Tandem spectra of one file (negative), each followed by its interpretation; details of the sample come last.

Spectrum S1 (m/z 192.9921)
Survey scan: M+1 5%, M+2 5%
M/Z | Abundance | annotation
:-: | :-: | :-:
59.0137 | 0.05 | C2H3O2-
72.9931 | 0.04 | 
80.9650 | 1.00 | HO3S-
89.0241 | 0.02 | 
101.0243 | 0.02 | 
103.0034 | 0.03 | 
111.0198 | 1.00 | C4H3N2O2-
113.0244 | 0.04 | 
158.8463 | 0.23 | 
192.9921 | 0.37 | C4H5N2O5S- precursor
Result: The ion is C4H5N2O5S-. Eluted at 0.7 min. CE 30.

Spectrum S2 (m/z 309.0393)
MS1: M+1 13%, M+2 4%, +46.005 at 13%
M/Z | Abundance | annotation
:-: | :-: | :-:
80.9650 | 1.00 | HO3S-
87.0087 | 0.06 | C3H3O3-
111.0198 | 0.53 | C4H3N2O2-
124.0071 | 0.05 | C2H6NO3S-
125.8730 | 0.03 | 
146.0454 | 0.02 | 
227.0669 | 0.18 | C9H11N2O5-
251.0786 | 0.03 | 
291.0286 | 0.03 | 
309.0394 | 0.19 | C9H13N2O8S- precursor
Result: Likely formula C9H14N2O8S ([M-H]-, ion C9H13N2O8S-). Eluted at 0.7 min. CE 30.

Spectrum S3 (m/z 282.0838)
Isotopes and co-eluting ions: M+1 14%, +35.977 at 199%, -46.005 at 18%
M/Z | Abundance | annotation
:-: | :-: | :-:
150.0418 | 1.00 | C5H4N5O-
221.9517 | 0.03 | 
244.0654 | 0.05 | 
282.0841 | 0.29 | C10H12N5O5- precursor
Result: The ion is C10H12N5O5-. Likely class: Purine nucleosides. Eluted at 0.7 min. CE 30.

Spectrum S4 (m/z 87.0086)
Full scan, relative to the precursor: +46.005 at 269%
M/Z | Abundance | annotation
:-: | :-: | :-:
41.0033 | 0.02 | C2HO-
43.0189 | 0.07 | C2H3O-
57.0117 | 0.01 | 
59.0137 | 0.01 | C2H3O2-
79.9161 | 0.01 | 
82.0713 | 0.01 | 
87.0087 | 1.00 | C3H3O3- precursor
Result: The ion is C3H3O3-. Possibly formed in the source. Eluted at 0.7 min. CE 30.

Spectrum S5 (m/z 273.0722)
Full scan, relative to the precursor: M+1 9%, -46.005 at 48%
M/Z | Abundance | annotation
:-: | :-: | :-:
96.9601 | 0.08 | 
110.9755 | 0.04 | 
124.0072 | 0.39 | 
125.8731 | 0.12 | 
126.0028 | 0.29 | 
127.8707 | 0.07 | 
128.0355 | 0.10 | C5H6NO3-
144.8732 | 0.10 | 
145.0615 | 0.09 | C5H9N2O3-
184.0605 | 0.39 | C8H10NO4-
199.9696 | 0.07 | 
227.0669 | 1.00 | C9H11N2O5-
237.9341 | 0.17 | 
256.0940 | 0.08 | 
Result: The ion is C10H13N2O7-. Eluted at 0.8 min. CE 30.

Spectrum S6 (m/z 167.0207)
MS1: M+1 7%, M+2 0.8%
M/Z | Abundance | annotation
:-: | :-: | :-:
41.9985 | 0.02 | CNO-
69.0093 | 0.01 | 
96.0202 | 0.02 | C3H2N3O-
97.0043 | 0.01 | 
123.0309 | 0.01 | 
124.0150 | 0.27 | C4H2N3O2-
167.0205 | 1.00 | C5H3N4O3- precursor
Result: The ion is C5H3N4O3-. Likely class: Imidazopyrimidines. Eluted at 0.7 min. CE 30.

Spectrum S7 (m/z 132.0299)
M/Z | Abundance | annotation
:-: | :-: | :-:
70.0297 | 0.02 | 
71.0138 | 0.07 | C3H3O2-
88.0402 | 0.78 | C3H6NO2-
102.0194 | 0.03 | 
114.0194 | 0.07 | C4H4NO3-
115.0035 | 0.29 | C4H3O4-
132.0300 | 1.00 | C4H6NO4- precursor
Result: Best structure, with high confidence: Aspartic acid, NC(CC(=O)O)C(=O)O (C4H7NO4, [M-H]-). Likely class: Carboxylic acids and derivatives. Eluted at 0.7 min. CE 30.
Structure candidates for C4H7NO4 [M-H]-, most likely first: Aspartic acid, NC(CC(=O)O)C(=O)O: 0.97 | other: 0.03

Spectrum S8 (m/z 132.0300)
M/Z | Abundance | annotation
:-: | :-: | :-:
71.0137 | 0.23 | C3H3O2-
72.9930 | 0.04 | C2HO3-
88.0402 | 0.79 | C3H6NO2-
89.0243 | 0.04 | C3H5O3-
114.0194 | 0.08 | C4H4NO3-
115.0034 | 1.00 | C4H3O4-
132.0300 | 0.99 | C4H6NO4- precursor
Result: The ion is C4H6NO4-. Likely class: Carboxylic acids and derivatives. Eluted at 0.8 min. CE 30.

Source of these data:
Organism: Mus musculus
MS platform: Thermo Orbitrap Exploris 120
Time: 8 weeks
Extract: 80% methanol-water
Material: ileal contents
Treatment: saline control (gavage)
Dose: 0 mg/kg
Strain: C57BL/6J
Data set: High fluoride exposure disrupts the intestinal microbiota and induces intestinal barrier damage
